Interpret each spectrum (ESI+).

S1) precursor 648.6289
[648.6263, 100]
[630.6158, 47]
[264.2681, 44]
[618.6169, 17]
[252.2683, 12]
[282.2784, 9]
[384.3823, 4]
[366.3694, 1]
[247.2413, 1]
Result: ceramide; Cer 18:1;O2/24:1; C42H81NO3; [M+H]+. Observed at 8.2 min.
Fragment ions: 252.2683 C17H34N+ | 264.2681 C18H34N+ | 282.2784 C18H36NO+ | 384.3823 C24H50NO2+ | 618.6169 C41H80NO2+ loss of CH2O | 630.6158 C42H80NO2+ loss of H2O | 648.6263 precursor

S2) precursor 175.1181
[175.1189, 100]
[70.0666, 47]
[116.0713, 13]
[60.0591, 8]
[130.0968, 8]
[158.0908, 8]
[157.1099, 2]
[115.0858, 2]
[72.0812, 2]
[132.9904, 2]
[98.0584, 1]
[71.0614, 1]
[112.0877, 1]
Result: Putatively Arginine (C6H14N4O2, [M+H]+): N=C(N)NCCCC(N)C(=O)O. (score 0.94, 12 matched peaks). Observed at 9.1 min.
Fragment ions: 72.0812 C4H10N+ | 112.0877 C5H10N3+ loss of CH5NO2 | 115.0858 C5H11N2O+ loss of CH4N2O | 116.0713 C5H10NO2+ (piece *CCCC(N)C(=O)O) | 130.0968 C5H12N3O+ loss of CH3NO | 175.1189 precursor

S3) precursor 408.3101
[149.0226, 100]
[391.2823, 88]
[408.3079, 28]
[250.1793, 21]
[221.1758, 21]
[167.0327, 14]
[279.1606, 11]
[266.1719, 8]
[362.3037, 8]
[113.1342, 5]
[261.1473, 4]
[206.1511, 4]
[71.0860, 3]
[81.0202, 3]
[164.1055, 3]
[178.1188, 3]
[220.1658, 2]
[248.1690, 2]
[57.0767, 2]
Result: Ion formula C24H42NO4+; adduct and structure open. Likely class: Benzene and substituted derivatives. (p = 0.99). Observed at 3.3 min.
Fragment ions: 149.0226 C8H5O3+ | 167.0327 C8H7O4+ | 221.1758 C11H25O4+ | 250.1793 C15H24NO2+ | 362.3037 C23H40NO2+ loss of CH2O2 | 391.2823 C24H39O4+ loss of NH3 | 408.3079 precursor

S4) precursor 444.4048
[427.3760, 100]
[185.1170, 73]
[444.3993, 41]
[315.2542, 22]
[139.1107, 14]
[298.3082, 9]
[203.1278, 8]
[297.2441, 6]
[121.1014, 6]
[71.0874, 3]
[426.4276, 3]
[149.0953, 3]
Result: Ion formula C26H54NO4+; adduct and structure open. Likely class: Fatty Acyls. (p = 1.00). Observed at 5.7 min.
Fragment ions: 121.1014 C9H13+ | 139.1107 C9H15O+ | 185.1170 C10H17O3+ | 203.1278 C10H19O4+ | 298.3082 C19H40NO+ | 315.2542 C18H35O4+ | 427.3760 C26H51O4+ loss of NH3 | 444.3993 precursor

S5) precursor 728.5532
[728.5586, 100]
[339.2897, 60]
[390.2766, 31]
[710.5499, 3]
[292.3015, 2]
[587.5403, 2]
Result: Likely formula C41H78NO7P ([M+H]+, ion C41H79NO7P+). (p = 1.00). Observed at 10.7 min.
Fragment ions: 339.2897 C21H39O3+ | 710.5499 C41H77NO6P+ loss of H2O | 728.5586 precursor

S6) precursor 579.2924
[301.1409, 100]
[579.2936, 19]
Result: Ion formula C32H44NaO8+; adduct and structure open. (p = 0.90). Observed at 9.5 min.
Fragment ions: 301.1409 C16H22NaO4+ | 579.2936 precursor

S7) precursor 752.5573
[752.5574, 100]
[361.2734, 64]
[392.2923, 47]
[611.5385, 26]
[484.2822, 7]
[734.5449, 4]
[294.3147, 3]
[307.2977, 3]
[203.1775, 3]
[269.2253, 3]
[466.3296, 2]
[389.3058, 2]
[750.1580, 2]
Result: Lipid PE O-38:5 (C43H78NO7P, [M+H]+); chains and positions are not fixed. (p = 0.99). Observed at 7.3 min.
Fragment ions: 269.2253 C20H29+ | 294.3147 C20H40N+ | 307.2977 C21H39O+ | 361.2734 C23H37O3+ | 484.2822 C25H43NO6P+ | 611.5385 C41H71O3+ | 734.5449 C43H77NO6P+ loss of H2O | 752.5574 precursor

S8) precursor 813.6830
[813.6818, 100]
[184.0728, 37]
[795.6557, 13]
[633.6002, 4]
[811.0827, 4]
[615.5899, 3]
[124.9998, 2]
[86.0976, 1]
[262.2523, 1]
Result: Level 3: SM 42:2;O2 | C47H93N2O6P | [M+H]+. Observed at 7.6 min.
Fragment ions: 124.9998 C2H6O4P+ | 184.0728 C5H15NO4P+ | 633.6002 C45H77O+ | 813.6818 precursor

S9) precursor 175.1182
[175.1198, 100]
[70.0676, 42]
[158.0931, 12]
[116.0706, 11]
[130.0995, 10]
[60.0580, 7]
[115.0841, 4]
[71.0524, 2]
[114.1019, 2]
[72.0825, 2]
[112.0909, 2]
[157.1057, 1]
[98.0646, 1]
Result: [M+H]+, C6H14N4O2, N=C(N)NCCCC(N)C(=O)O, Arginine [level 2]. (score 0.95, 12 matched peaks). Observed at 8.6 min.
Fragment ions: 114.1019 C5H12N3+ loss of CH3NO2 | 116.0706 C5H10NO2+ (piece *CCCC(N)C(=O)O) | 158.0931 C6H12N3O2+ loss of NH3 | 175.1198 precursor

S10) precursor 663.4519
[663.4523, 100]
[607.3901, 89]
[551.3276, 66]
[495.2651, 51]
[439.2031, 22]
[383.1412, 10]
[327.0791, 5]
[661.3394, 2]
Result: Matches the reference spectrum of Tris(2,4-di-tert-butylphenyl)phosphate. Formula C42H63O4P, ion [M+H]+, structure CC(C)(C)c1ccc(OP(=O)(Oc2ccc(C(C)(C)C)cc2C(C)(C)C)Oc2ccc(C(C)(C)C)cc2C(C)(C)C)c(C(C)(C)C)c1. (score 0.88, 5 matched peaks). Observed at 7.5 min.
Fragment ions: 383.1412 C22H24O4P+ | 439.2031 C26H32O4P+ | 495.2651 C30H40O4P+ | 551.3276 C34H48O4P+ | 607.3901 C38H56O4P+ loss of C4H8 | 663.4523 precursor

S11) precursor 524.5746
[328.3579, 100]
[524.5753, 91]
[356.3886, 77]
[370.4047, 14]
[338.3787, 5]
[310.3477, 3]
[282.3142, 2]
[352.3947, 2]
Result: Ion formula C35H74NO+; adduct and structure open. Likely class: Organonitrogen compounds. (p = 0.98). Observed at 10.8 min.
Fragment ions: 328.3579 C21H46NO+ | 338.3787 C23H48N+ | 356.3886 C23H50NO+ | 370.4047 C24H52NO+ | 524.5753 precursor

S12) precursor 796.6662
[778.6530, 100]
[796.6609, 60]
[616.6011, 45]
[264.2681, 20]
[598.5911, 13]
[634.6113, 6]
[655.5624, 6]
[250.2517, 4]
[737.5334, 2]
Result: Likely formula C47H89NO8 ([M+H]+, ion C47H90NO8+). (p = 1.00). Observed at 7.6 min.
Fragment ions: 264.2681 C18H34N+ | 598.5911 C41H76NO+ | 616.6011 C41H78NO2+ | 634.6113 C41H80NO3+ | 778.6530 C47H88NO7+ loss of H2O | 796.6609 precursor

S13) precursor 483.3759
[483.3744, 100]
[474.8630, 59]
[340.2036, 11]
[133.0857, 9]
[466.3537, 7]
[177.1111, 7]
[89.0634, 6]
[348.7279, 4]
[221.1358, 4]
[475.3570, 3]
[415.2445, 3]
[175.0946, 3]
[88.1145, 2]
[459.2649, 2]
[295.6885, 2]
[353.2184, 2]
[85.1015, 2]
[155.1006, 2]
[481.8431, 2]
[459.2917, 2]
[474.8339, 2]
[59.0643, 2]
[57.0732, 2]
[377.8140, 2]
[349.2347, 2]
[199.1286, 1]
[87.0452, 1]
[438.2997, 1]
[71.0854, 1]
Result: No confident match or formula. Observed at 3.8 min.

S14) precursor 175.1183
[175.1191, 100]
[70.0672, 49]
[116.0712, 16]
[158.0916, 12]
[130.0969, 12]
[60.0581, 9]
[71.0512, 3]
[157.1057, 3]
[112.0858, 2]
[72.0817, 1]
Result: Putatively Arginine (C6H14N4O2, [M+H]+): N=C(N)NCCCC(N)C(=O)O. Observed at 5.4 min.
Fragment ions: 72.0817 C4H10N+ | 112.0858 C5H10N3+ loss of CH5NO2 | 116.0712 C5H10NO2+ (piece *CCCC(N)C(=O)O) | 130.0969 C5H12N3O+ loss of CH3NO | 158.0916 C6H12N3O2+ loss of NH3 | 175.1191 precursor

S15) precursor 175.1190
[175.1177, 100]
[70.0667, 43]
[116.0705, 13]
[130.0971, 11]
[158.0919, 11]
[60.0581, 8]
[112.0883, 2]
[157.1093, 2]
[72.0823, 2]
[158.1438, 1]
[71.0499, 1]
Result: [M+H]+ of Arginine (C6H14N4O2); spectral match. N=C(N)NCCCC(N)C(=O)O. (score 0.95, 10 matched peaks). Observed at 5.1 min.
Fragment ions: 71.0499 C4H7O+ | 116.0705 C5H10NO2+ (piece *CCCC(N)C(=O)O) | 130.0971 C5H12N3O+ loss of CH3NO | 158.0919 C6H12N3O2+ loss of NH3 | 175.1177 precursor

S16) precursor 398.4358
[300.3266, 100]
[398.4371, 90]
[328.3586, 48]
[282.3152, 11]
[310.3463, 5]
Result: Ion formula C26H56NO+; adduct and structure open. (p = 0.99). Observed at 9.2 min.
Fragment ions: 282.3152 C19H40N+ | 300.3266 C19H42NO+ loss of C7H14 | 310.3463 C21H44N+ loss of C5H12O | 328.3586 C21H46NO+ loss of C5H10 | 398.4371 precursor

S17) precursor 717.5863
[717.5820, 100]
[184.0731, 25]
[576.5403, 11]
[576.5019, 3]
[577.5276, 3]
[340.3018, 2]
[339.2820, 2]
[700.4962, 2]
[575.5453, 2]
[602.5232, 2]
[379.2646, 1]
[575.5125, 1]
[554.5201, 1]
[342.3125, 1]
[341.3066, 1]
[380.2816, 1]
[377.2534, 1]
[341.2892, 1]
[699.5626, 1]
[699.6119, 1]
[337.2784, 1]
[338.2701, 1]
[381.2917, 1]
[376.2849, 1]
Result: SM 35:1;O2, C40H81N2O6P, [M+H]+; sphingomyelin by its class-specific fragments. Observed at 7.0 min.
Fragment ions: 184.0731 C5H15NO4P+ | 379.2646 C26H35O2+ | 575.5125 C34H72O4P+ | 717.5820 precursor

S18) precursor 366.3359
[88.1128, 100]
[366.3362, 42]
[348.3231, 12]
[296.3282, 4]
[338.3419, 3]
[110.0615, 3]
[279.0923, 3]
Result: Ion formula C23H44NO2+; adduct and structure open. (p = 0.99). Observed at 4.4 min.
Fragment ions: 88.1128 C5H14N+ | 366.3362 precursor
Candidates for C23H43NO2 [M+H]+, with the chance of each: N-pentyl-11-[(2S,3R)-3-pentyloxiran-2-yl]undec-9-enamide, CCCCCNC(=O)CCCCCCCC=CCC1OC1CCCCC, p=25% | other, p=75%

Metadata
Source: Mus musculus
Strain: C57BL/6
Material: dorsal root ganglia
Treatment: high-fat diet
Time: 24 weeks of age
Data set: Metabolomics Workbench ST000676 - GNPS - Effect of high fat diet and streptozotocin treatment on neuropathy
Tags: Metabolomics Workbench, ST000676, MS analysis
